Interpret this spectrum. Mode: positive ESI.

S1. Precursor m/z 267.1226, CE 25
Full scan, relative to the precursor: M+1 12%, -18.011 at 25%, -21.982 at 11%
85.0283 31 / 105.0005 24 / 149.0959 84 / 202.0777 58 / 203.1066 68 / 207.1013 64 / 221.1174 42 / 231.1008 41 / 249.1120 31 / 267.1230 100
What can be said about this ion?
The ion is C14H19O5+. (p = 0.99). tR 14.5 min.
Peak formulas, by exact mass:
85.0283 C4H5O2+
149.0959 C10H13O+
203.1066 C13H15O2+ (CH2O2 + H2O lost)
207.1013 C12H15O3+ (C2H4O2 lost)
221.1174 C13H17O3+ (CH2O2 lost)
231.1008 C14H15O3+ (2 H2O lost)
249.1120 C14H17O4+ (H2O lost)
267.1230 C14H19O5+ (precursor)

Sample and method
Organism: Homo sapiens
MS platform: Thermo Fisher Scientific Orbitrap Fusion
This injection: extract: methanol; clinical group: maternal vitamin D sufficient (25-D >45 ng/mL); material: infant stool; sample source: Infant Stool MS Ionization; chromatography: Reversed phase; Phenomenex Luna C18 (100 mm x 1 mm, 3-micron, 100 angstrom Pore); vitamin d status: High
Title: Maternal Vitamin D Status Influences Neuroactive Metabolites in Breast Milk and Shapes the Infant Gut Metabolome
